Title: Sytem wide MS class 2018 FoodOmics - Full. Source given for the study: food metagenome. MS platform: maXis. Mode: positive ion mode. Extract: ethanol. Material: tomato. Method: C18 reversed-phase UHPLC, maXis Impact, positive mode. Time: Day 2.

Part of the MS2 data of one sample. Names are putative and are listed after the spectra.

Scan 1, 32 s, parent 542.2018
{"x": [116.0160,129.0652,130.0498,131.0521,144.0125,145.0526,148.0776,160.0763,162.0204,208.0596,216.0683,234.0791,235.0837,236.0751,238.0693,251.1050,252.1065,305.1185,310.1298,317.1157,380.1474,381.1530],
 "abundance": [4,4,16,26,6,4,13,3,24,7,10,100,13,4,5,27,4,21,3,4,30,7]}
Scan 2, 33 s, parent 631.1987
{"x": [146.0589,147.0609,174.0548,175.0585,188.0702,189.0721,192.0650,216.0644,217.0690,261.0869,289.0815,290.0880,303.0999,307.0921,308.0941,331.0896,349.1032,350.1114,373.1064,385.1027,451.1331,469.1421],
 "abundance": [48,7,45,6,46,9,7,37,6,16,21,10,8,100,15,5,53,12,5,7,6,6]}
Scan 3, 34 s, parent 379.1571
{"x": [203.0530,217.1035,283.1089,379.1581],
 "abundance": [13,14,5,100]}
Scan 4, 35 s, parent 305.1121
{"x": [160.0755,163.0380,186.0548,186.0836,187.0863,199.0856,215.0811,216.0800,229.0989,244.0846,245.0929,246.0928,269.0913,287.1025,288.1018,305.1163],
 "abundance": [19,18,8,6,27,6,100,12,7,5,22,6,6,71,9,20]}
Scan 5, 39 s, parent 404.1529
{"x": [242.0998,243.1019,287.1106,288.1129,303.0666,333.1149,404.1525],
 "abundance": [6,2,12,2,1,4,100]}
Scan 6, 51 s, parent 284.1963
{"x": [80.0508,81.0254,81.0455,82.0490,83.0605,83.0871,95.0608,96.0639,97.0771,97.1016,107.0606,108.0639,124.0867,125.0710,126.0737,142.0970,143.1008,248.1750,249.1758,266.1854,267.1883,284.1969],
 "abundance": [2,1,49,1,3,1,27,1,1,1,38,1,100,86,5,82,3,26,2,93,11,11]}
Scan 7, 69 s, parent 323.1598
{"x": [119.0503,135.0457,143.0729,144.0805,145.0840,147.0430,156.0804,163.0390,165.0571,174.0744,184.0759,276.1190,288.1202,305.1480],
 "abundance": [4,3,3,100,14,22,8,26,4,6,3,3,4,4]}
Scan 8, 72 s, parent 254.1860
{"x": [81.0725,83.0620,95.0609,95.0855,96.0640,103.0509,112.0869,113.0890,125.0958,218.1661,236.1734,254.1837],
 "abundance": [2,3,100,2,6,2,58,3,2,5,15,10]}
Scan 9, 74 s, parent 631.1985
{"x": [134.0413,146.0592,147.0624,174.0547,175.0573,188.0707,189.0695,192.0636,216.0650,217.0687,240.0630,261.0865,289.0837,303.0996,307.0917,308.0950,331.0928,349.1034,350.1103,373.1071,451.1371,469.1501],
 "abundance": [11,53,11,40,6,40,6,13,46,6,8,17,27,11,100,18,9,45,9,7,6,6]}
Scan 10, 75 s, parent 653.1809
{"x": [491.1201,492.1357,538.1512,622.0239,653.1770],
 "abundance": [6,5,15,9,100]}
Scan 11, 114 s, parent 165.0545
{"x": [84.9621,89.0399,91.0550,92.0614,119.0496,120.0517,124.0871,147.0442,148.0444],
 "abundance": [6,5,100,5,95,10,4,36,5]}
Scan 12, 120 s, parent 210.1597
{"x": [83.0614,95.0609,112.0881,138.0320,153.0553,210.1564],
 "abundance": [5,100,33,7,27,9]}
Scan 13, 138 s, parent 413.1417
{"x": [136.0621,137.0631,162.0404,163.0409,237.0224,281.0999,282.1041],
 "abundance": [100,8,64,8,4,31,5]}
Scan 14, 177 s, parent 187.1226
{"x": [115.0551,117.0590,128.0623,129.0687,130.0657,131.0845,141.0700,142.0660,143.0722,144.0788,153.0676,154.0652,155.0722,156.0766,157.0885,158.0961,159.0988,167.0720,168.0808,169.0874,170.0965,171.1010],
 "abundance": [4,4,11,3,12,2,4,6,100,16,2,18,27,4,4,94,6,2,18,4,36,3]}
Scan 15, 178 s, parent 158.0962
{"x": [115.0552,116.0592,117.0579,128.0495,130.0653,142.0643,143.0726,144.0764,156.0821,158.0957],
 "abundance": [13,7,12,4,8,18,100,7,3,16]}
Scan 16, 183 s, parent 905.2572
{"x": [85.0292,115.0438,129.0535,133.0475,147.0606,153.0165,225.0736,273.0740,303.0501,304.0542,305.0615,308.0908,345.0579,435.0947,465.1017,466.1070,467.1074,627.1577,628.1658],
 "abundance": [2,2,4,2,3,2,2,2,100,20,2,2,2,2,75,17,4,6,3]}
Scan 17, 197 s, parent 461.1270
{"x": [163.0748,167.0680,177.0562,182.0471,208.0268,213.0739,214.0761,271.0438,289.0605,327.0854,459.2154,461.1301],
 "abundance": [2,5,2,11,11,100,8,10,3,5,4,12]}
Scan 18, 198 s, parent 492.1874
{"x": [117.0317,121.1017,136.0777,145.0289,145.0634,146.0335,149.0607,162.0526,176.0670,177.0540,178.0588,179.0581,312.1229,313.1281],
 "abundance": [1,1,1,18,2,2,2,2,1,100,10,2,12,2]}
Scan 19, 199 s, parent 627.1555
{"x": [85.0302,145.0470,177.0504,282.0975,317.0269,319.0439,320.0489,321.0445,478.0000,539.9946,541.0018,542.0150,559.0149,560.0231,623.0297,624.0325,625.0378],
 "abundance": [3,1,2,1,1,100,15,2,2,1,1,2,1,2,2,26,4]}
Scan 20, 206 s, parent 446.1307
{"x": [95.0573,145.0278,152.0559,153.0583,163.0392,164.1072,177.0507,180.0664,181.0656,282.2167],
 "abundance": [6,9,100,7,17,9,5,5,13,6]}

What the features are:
1 (542.2018): Likely formula C20H35N3O12S ([M+H]+, ion C20H36N3O12S+). Class: Carboxylic acids and derivatives.
Assigned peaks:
116.0160 C4H6NOS+
129.0652 C5H9N2O2+
130.0498 C5H8NO3+
131.0521 C6H11OS+
208.0596 C10H10NO4+
216.0683 C9H14NO3S+
234.0791 C9H16NO4S+
236.0751 C8H14NO7+
380.1474 C14H26N3O7S+
2 (631.1987): Likely formula C26H34N2O16 ([M+H]+, ion C26H35N2O16+). Estimated probability 0.98.
Structure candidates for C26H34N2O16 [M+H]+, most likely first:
O=C(O)CC(NC(=O)CC1C(=O)N(C2OC(CO)C(OC3OC(CO)C(O)C(O)C3O)C(O)C2O)c2ccccc21)C(=O)O, p=0.10
O=C(O)CC(NC(=O)Cc1cn(C2OC(CO)C(O)C(O)C2OC2OC(CO)C(O)C(O)C2O)c2cccc(O)c12)C(=O)O (in silico), p=0.03
not listed, p=0.87
Assigned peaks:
146.0589 C9H8NO+
174.0548 C10H8NO2+
188.0702 C11H10NO2+
192.0650 C10H10NO3+
216.0644 C12H10NO3+
261.0869 C13H13N2O4+
289.0815 C14H13N2O5+
290.0880 C11H16NO8+
303.0999 C20H15O3+
307.0921 C14H15N2O6+
349.1032 C16H17N2O7+
350.1114 C16H18N2O7+•
451.1331 C20H23N2O10+
469.1421 C20H25N2O11+
3 (379.1571): Likely formula C14H28O10 ([M+Na]+, ion C14H28NaO10+).
Structure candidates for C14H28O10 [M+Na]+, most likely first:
CC(C)C(O)C(O)C(OC1OC(CO)C(O)C(O)C1O)C(O)CO, p=0.14
CCC(O)C(O)C(OC1OC(CO)C(O)C(O)C1O)C(CO)OC, p=0.12
CCCC(O)C(O)C(OC1OC(CO)C(O)C(O)C1O)C(O)CO, p=0.05
not listed, p=0.69
Assigned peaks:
203.0530 C6H12NaO6+
217.1035 C8H18NaO5+
379.1581 C14H28NaO10+ (precursor)
4 (305.1121): The ion is C15H17N2O5+.
Assigned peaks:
160.0755 C10H10NO+
163.0380 C9H7O3+
186.0548 C11H8NO2+
187.0863 C11H11N2O+
199.0856 C12H11N2O+
215.0811 C12H11N2O2+ loss of C3H6O3
245.0929 C13H13N2O3+ loss of C2H4O2
269.0913 C15H13N2O3+ loss of 2 H2O
287.1025 C15H15N2O4+ loss of H2O
5 (404.1529): Likely formula C15H27NO10 ([M+Na]+, ion C15H27NNaO10+).
Structure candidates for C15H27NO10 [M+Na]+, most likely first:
CC(C)(COC1OC(CO)C(O)C(O)C1O)C(O)C(=O)NCCC(=O)O, p=0.19
not listed, p=0.81
Assigned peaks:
242.0998 C9H17NNaO5+
303.0666 C10H16NaO9+
333.1149 C12H22NaO9+ loss of C3H5NO
404.1525 C15H27NNaO10+ (precursor)
6 (284.1963): The ion is C14H26N3O3+. Estimated probability 1.00.
Assigned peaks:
81.0455 C4H5N2+
95.0608 C5H7N2+
107.0606 C6H7N2+
124.0867 C6H10N3+
125.0710 C6H9N2O+
142.0970 C6H12N3O+
248.1750 C14H22N3O+ loss of 2 H2O
266.1854 C14H24N3O2+ loss of H2O
284.1969 C14H26N3O3+ (precursor)
7 (323.1598): Likely formula C16H22N2O5 ([M+H]+, ion C16H23N2O5+).
Structure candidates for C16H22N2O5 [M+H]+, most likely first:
OCC1OC(O)C(NCCc2c[nH]c3ccccc23)C(O)C1O (in silico), p=0.09
O=CC(NCCc1c[nH]c2ccccc12)C(O)C(O)C(O)CO (in silico), p=0.03
OCC1OC(NCCc2c[nH]c3ccccc23)C(O)C(O)C1O (in silico), p=0.03
not listed, p=0.85
Assigned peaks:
144.0805 C10H10N+
147.0430 C9H7O2+
156.0804 C11H10N+
163.0390 C9H7O3+
8 (254.1860): Likely formula C13H23N3O2 ([M+H]+, ion C13H24N3O2+). Class: Fatty Acyls.
Structure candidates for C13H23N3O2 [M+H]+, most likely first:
CCCCCC(O)CC(=O)NCCc1cnc[nH]1 (in silico), p=0.13
not listed, p=0.87
Assigned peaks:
95.0609 C5H7N2+
112.0869 C5H10N3+
254.1837 C13H24N3O2+ (precursor)
9 (631.1985): Likely formula C26H34N2O16 ([M+H]+, ion C26H35N2O16+). Estimated probability 0.98.
Structure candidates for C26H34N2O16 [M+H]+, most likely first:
O=C(O)CC(NC(=O)CC1C(=O)N(C2OC(CO)C(OC3OC(CO)C(O)C(O)C3O)C(O)C2O)c2ccccc21)C(=O)O, p=0.10
O=C(O)CC(NC(=O)Cc1cn(C2OC(CO)C(O)C(O)C2OC2OC(CO)C(O)C(O)C2O)c2cccc(O)c12)C(=O)O (in silico), p=0.03
not listed, p=0.87
Assigned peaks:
146.0592 C9H8NO+
174.0547 C10H8NO2+
188.0707 C11H10NO2+
189.0695 C15H9+
216.0650 C12H10NO3+
261.0865 C13H13N2O4+
289.0837 C19H13O3+
303.0996 C20H15O3+
307.0917 C14H15N2O6+
331.0928 C16H15N2O6+
349.1034 C16H17N2O7+
10 (653.1809): Likely formula C26H34N2O16 ([M+Na]+, ion C26H34N2NaO16+). Another ion of the same compound would help confirm this. Estimated probability 0.92.
Assigned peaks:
491.1201 C23H23O12+
492.1357 C19H26NO14+
653.1770 C26H34N2NaO16+ (precursor)
11 (165.0545): The ion is C9H9O3+. Class: Cinnamic acids and derivatives. Estimated probability 1.00.
Assigned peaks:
91.0550 C7H7+ loss of C2H2O3
119.0496 C8H7O+ loss of CH2O2
147.0442 C9H7O2+ loss of H2O
12 (210.1597): Likely formula C11H19N3O ([M+H]+, ion C11H20N3O+). Class: Fatty Acyls.
Assigned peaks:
95.0609 C5H7N2+
13 (413.1417): N6-Threonylcarbamoyladenosine, C15H20N6O8, [M+H]+, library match (level 2). SMILES c1nc2c(NC(=O)NC(C(=O)O)C(C)O)ncnc2n1C1OC(CO)C(O)C1O Isomers are not excluded.
Assigned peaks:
136.0621 C5H6N5+ protonated adenine
162.0404 C6H4N5O+
14 (187.1226): The ion is C12H15N2+. Estimated probability 1.00.
Assigned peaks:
128.0623 C10H8+•
130.0657 C9H8N+ loss of C3H7N
143.0722 C10H9N+•
155.0722 C11H9N+•
158.0961 C11H12N+ loss of CH3N
170.0965 C12H12N+ loss of NH3
15 (158.0962): The ion is C11H12N+. May be an in-source fragment.
Assigned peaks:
117.0579 C8H7N+•
128.0495 C9H6N+ loss of C2H6
130.0653 C9H8N+ loss of C2H4
142.0643 C10H8N+ loss of CH4
143.0726 C10H9N+•
158.0957 C11H12N+ (precursor)
16 (905.2572): Likely formula C38H48O25 ([M+H]+, ion C38H49O25+).
Assigned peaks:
303.0501 C15H11O7+
465.1017 C21H21O12+
17 (461.1270): Likely formula C17H26O13 ([M+Na]+, ion C17H26NaO13+). Estimated probability 0.94.
Assigned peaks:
167.0680 C7H12NaO3+
271.0438 C11H11O8+
461.1301 C17H26NaO13+ (precursor)
18 (492.1874): Likely formula C24H29NO10 ([M+H]+, ion C24H30NO10+). Estimated probability 0.99.
Assigned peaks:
145.0289 C9H5O2+
177.0540 C10H9O3+
312.1229 C18H18NO4+
19 (627.1555): The ion is C27H31O17+. Class: Flavonoids.
Assigned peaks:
319.0439 C15H11O8+
20 (446.1307): Likely formula C19H19N5O8 ([M+H]+, ion C19H20N5O8+).
Structure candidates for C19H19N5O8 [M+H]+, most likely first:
O=C(C=Cc1ccc(O)c(O)c1)Nc1nc2c(ncn2C2OC(CO)C(O)C2O)c(=O)[nH]1 (in silico), p=0.21
not listed, p=0.79
Assigned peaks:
145.0278 C9H5O2+
163.0392 C9H7O3+
164.1072 C10H14NO+
177.0507 C5H9N2O5+
